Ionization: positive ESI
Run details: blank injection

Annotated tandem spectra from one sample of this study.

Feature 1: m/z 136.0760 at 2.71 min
1. 136.076:999 = C8H10NO+ (precursor)
2. 108.081:303 = C7H10N+
3. 118.065:302 = C8H8N+
4. 109.065:250 = C7H9O+
5. 93.057:218 = C6H7N+•
6. 81.070:101 = C6H9+
7. 91.054:100 = C7H7+
8. 95.086:67
9. 119.069:28
10. 96.081:18
11. 94.065:14 = C6H8N+
12. 110.068:14
13. 128.951:13
14. 94.061:11
15. 79.054:10
16. 67.055:9
Assignment: Ion formula C8H10NO+; adduct and structure open. Estimated probability 1.00.

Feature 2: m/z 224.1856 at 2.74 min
1. 73.065:999 = C4H9O+
2. 131.107:170 = C7H15O2+
3. 59.050:142 = C3H7O+
4. 207.159:64 = C10H23O4+
5. 74.068:48
6. 149.096:41
7. 125.096:41 = C8H13O+
8. 167.107:37
9. 113.964:31
Assignment: Ion C10H26NO4+, likely [M+NH4]+ of C10H22O4; structure open. Likely class: Organooxygen compounds. Estimated probability 0.96.
Ranked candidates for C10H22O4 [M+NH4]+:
  COCC(C)OCC(C)OCC(C)O 0.25
  other 0.75

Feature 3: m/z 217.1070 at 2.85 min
1. 113.060:999 = C6H9O2+
2. 155.070:639 = C8H11O3+
3. 173.081:593 = C8H13O4+
4. 217.107:440 = C10H17O5+ (precursor)
5. 111.044:426 = C6H7O2+
6. 129.055:118 = C6H9O3+
7. 83.049:104 = C5H7O+
8. 89.060:92 = C4H9O2+
9. 101.060:82 = C5H9O2+
10. 199.097:67 = C10H15O4+
11. 69.034:65 = C4H5O+
12. 156.074:65
13. 80.948:60
14. 55.055:50 = C4H7+
15. 174.084:47
16. 127.075:42 = C7H11O2+
Assignment: Ion formula C10H17O5+; adduct and structure open. Possibly formed in the source. Estimated probability 0.99.

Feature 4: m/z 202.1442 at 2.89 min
1. 167.107:999 = C10H15O2+
2. 121.101:655 = C9H13+
3. 149.096:459 = C10H13O+
4. 185.118:272 = C10H17O3+
5. 109.065:268 = C7H9O+
6. 125.096:259 = C8H13O+
7. 107.086:257 = C8H11+
8. 139.112:253 = C9H15O+
9. 123.081:234 = C8H11O+
10. 123.117:171 = C9H15+
11. 95.086:161 = C7H11+
12. 169.086:140
13. 184.134:136 = C10H18NO2+
14. 113.060:133 = C6H9O2+
15. 169.123:126
16. 93.070:118 = C7H9+
17. 197.012:118
18. 168.110:113
19. 69.070:111 = C5H9+
20. 81.070:92 = C6H9+
21. 132.970:78
22. 97.065:78 = C6H9O+
23. 72.081:67 = C4H10N+
24. 111.117:65 = C8H15+
25. 111.081:60 = C7H11O+
26. 97.029:57 = C5H5O2+
27. 141.092:56 = C8H13O2+
28. 127.075:51 = C7H11O2+
29. 122.105:50
30. 111.044:49 = C6H7O2+
31. 179.002:45
32. 150.100:44
33. 160.964:43
34. 83.086:42 = C6H11+
35. 174.092:41
36. 131.086:41 = C10H11+
Assignment: Ion formula C10H20NO3+; adduct and structure open. Estimated probability 1.00.

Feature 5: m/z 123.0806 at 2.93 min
1. 79.018:999 = C5H3O+
2. 123.081:449 = C8H11O+ (precursor)
3. 88.023:341
4. 70.013:329
5. 56.965:197
6. 79.054:102 = C6H7+
7. 105.070:65 = C8H9+
8. 81.070:61 = C6H9+
9. 96.081:57
10. 95.086:56 = C7H11+
11. 100.024:51
12. 96.044:34
13. 95.049:33
14. 67.055:33
Assignment: Ion C8H11O+, likely [M+H]+ of C8H10O; structure open. Estimated probability 0.98.

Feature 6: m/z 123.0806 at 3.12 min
1. 79.018:999 = C5H3O+
2. 88.023:331
3. 123.081:322 = C8H11O+ (precursor)
4. 70.013:246
5. 56.965:190
6. 100.024:47
7. 81.070:37
Assignment: Ion C8H11O+, likely [M+H]+ of C8H10O; structure open. Estimated probability 0.99.

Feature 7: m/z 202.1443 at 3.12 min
1. 111.081:999 = C7H11O+
2. 167.107:872 = C10H15O2+
3. 185.118:664 = C10H17O3+
4. 189.066:579
5. 139.112:421 = C9H15O+
6. 121.101:369 = C9H13+
7. 71.049:282 = C4H7O+
8. 107.086:275 = C8H11+
9. 109.065:230 = C7H9O+
10. 69.070:228 = C5H9+
11. 97.065:228 = C6H9O+
12. 81.070:214 = C6H9+
13. 142.123:203
14. 95.086:194 = C7H11+
15. 125.096:187 = C8H13O+
16. 93.070:185 = C7H9+
17. 132.970:175
18. 127.075:167 = C7H11O2+
19. 79.054:164 = C6H7+
20. 83.086:160 = C6H11+
21. 170.118:152 = C9H16NO2+
22. 128.144:140
23. 169.086:125
24. 57.034:121 = C3H5O+
25. 123.081:111 = C8H11O+
26. 153.091:111 = C9H13O2+
27. 67.055:109 = C5H7+
28. 113.060:105 = C6H9O2+
29. 160.965:105
30. 141.091:103 = C8H13O2+
31. 116.975:94
32. 58.066:93
33. 86.096:92
34. 139.982:86
35. 99.044:80 = C5H7O2+
36. 123.117:80 = C9H15+
Assignment: Ion formula C10H20NO3+; adduct and structure open. Estimated probability 1.00.

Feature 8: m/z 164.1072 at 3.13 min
1. 164.107:999 = C10H14NO+ (precursor)
2. 122.097:932 = C8H12N+
3. 132.045:224
4. 120.081:170 = C8H10N+
5. 57.070:147 = C4H9+
6. 89.060:139
7. 123.100:91
8. 123.081:78 = C8H11O+
9. 105.070:71 = C8H9+
10. 91.054:58 = C7H7+
11. 55.055:57 = C4H7+
12. 100.024:36
13. 124.087:33
14. 107.073:31
15. 119.086:28
Assignment: Ion C10H14NO+, likely [M+H]+ of C10H13NO; structure open. Estimated probability 0.97.

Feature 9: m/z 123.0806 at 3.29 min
1. 79.018:999 = C5H3O+
2. 123.081:441 = C8H11O+ (precursor)
3. 88.023:373
4. 70.013:313
5. 56.965:207
6. 81.070:44 = C6H9+
7. 100.024:42
8. 79.054:35
Assignment: Ion C8H11O+, likely [M+H]+ of C8H10O; structure open. Estimated probability 0.99.

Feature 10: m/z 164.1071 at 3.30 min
1. 164.107:999 = C10H14NO+ (precursor)
2. 119.049:575 = C8H7O+
3. 72.045:340 = C3H6NO+
4. 120.081:214 = C8H10N+
5. 105.070:136 = C8H9+
6. 93.070:79 = C7H9+
7. 123.081:62 = C8H11O+
8. 100.024:55
9. 120.053:50
10. 124.087:50
11. 133.065:43 = C9H9O+
12. 135.044:42
13. 109.065:41 = C7H9O+
14. 95.086:34 = C7H11+
15. 89.060:32
16. 119.086:31 = C9H11+
17. 141.979:30
18. 137.096:29 = C9H13O+
19. 142.979:27
20. 107.086:27 = C8H11+
21. 105.034:26 = C7H5O+
22. 146.081:25
23. 57.070:25 = C4H9+
24. 83.060:23
25. 55.055:22
26. 139.982:20
27. 91.054:19
28. 122.097:18
29. 148.087:17
Assignment: Ion C10H14NO+, likely [M+H]+ of C10H13NO; structure open. Estimated probability 0.97.

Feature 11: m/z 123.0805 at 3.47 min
1. 123.081:999 = C8H11O+ (precursor)
2. 79.018:866 = C5H3O+
3. 88.023:316
4. 70.013:301
5. 56.965:182
6. 79.054:129 = C6H7+
7. 100.024:71
8. 81.070:56 = C6H9+
9. 96.044:39
10. 83.060:35
11. 84.044:33
12. 95.049:32
13. 105.070:32
14. 81.014:28
15. 95.086:27
Assignment: Ion C8H11O+, likely [M+H]+ of C8H10O; structure open. Estimated probability 0.99.

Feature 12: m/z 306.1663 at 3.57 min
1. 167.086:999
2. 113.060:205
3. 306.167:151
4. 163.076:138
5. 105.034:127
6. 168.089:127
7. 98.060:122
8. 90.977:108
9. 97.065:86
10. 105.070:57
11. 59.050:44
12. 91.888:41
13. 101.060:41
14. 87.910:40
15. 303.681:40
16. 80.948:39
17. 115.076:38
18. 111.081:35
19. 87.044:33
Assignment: No confident match or formula.

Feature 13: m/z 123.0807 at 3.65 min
1. 79.018:999 = C5H3O+
2. 123.081:879 = C8H11O+ (precursor)
3. 70.013:314
4. 88.023:302
5. 56.965:240
6. 100.024:82
7. 81.070:70 = C6H9+
8. 67.055:42 = C5H7+
9. 84.045:41
10. 83.060:37
11. 81.014:35
12. 96.044:34
Assignment: Ion C8H11O+, likely [M+H]+ of C8H10O; structure open. Estimated probability 0.99.

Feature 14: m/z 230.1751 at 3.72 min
1. 195.138:999 = C12H19O2+
2. 177.128:367 = C12H17O+
3. 151.076:294
4. 213.148:230 = C12H21O3+
5. 123.081:221 = C8H11O+
6. 149.133:220 = C11H17+
7. 121.101:215 = C9H13+
8. 137.097:203 = C9H13O+
9. 167.143:196 = C11H19O+
10. 196.142:160
11. 198.149:155 = C11H20NO2+
12. 119.086:147 = C9H11+
13. 135.117:124 = C10H15+
14. 95.086:90 = C7H11+
15. 97.065:90 = C6H9O+
16. 197.118:89
17. 155.070:80
18. 86.060:80
19. 107.086:79 = C8H11+
20. 111.081:74 = C7H11O+
21. 85.065:74 = C5H9O+
22. 57.034:71 = C3H5O+
23. 173.081:70
24. 113.060:69 = C6H9O2+
25. 155.107:69 = C9H15O2+
26. 109.101:67 = C8H13+
27. 137.060:64
28. 215.128:63
29. 153.128:61 = C10H17O+
30. 153.091:61 = C9H13O2+
31. 159.117:60 = C12H15+
32. 139.076:58
33. 69.070:58 = C5H9+
34. 81.070:56 = C6H9+
35. 93.070:55 = C7H9+
36. 141.091:49 = C8H13O2+
Assignment: Ion formula C12H24NO3+; adduct and structure open. Estimated probability 1.00.

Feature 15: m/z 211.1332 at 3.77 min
1. 149.060:999 = C9H9O2+
2. 105.034:638 = C7H5O+
3. 151.112:366 = C10H15O+
4. 135.117:145 = C10H15+
5. 153.091:136 = C9H13O2+
6. 107.086:131 = C8H11+
7. 119.086:125 = C9H11+
8. 147.117:117 = C11H15+
9. 137.096:107 = C9H13O+
10. 121.101:102 = C9H13+
11. 99.044:99 = C5H7O2+
12. 150.063:98
13. 125.096:90 = C8H13O+
14. 109.101:87 = C8H13+
15. 193.123:86 = C12H17O2+
16. 133.102:84 = C10H13+
17. 123.117:82 = C9H15+
18. 123.081:79 = C8H11O+
19. 195.138:79
20. 81.070:77 = C6H9+
21. 95.086:73 = C7H11+
22. 85.065:73 = C5H9O+
23. 93.070:68 = C7H9+
24. 109.065:68 = C7H9O+
25. 111.044:67 = C6H7O2+
26. 111.081:66 = C7H11O+
27. 97.065:63 = C6H9O+
28. 113.060:53 = C6H9O2+
29. 88.076:53
30. 175.112:53 = C12H15O+
31. 149.133:50 = C11H17+
32. 83.086:50 = C6H11+
33. 69.070:49 = C5H9+
34. 80.948:49
35. 177.128:49
36. 211.133:47 = C12H19O3+ (precursor)
Assignment: Ion formula C12H19O3+; adduct and structure open. Estimated probability 1.00.

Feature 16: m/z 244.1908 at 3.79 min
1. 226.180:999 = C13H24NO2+
2. 180.175:344 = C12H22N+
3. 163.148:180 = C12H19+
4. 227.184:155
5. 208.170:130 = C13H22NO+
6. 81.070:126 = C6H9+
7. 83.086:84 = C6H11+
8. 95.086:81 = C7H11+
9. 107.086:71 = C8H11+
10. 121.101:68 = C9H13+
11. 181.159:64 = C12H21O+
12. 153.091:54
13. 173.133:54 = C13H17+
14. 198.186:51 = C12H24NO+
15. 97.101:51 = C7H13+
16. 93.070:40
17. 181.178:39
18. 55.055:35
19. 69.070:31
20. 125.096:30
Assignment: Ion C13H26NO3+, likely [M+H]+ of C13H25NO3; structure open. Likely class: Fatty Acyls. Estimated probability 0.98.
Ranked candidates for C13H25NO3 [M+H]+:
  13-amino-13-oxotridecanoic acid, NC(=O)CCCCCCCCCCCC(=O)O (in silico) 0.21
  other 0.79

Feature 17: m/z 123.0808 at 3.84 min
1. 79.018:999 = C5H3O+
2. 123.081:533 = C8H11O+ (precursor)
3. 88.023:379
4. 70.013:360
5. 56.965:244
6. 79.054:167 = C6H7+
7. 81.070:68 = C6H9+
8. 100.024:63
9. 84.044:44
10. 96.044:35
11. 83.060:35
Assignment: Ion C8H11O+, likely [M+H]+ of C8H10O; structure open. Estimated probability 0.99.

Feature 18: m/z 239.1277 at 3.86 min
1. 105.034:999 = C7H5O+
2. 163.075:885 = C10H11O2+
3. 59.050:413 = C3H7O+
4. 164.079:110
5. 106.037:84
Assignment: Ion C13H19O4+, likely [M+H]+ of C13H18O4; structure open. Estimated probability 0.98.
Ranked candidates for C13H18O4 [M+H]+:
  2-[2-(2-methoxyethoxy)ethoxy]-1-phenylethanone, COCCOCCOCC(=O)c1ccccc1 0.14
  1-(2-hydroxypropoxy)propan-2-yl benzoate, CC(O)COCC(C)OC(=O)c1ccccc1 0.09
  other 0.77
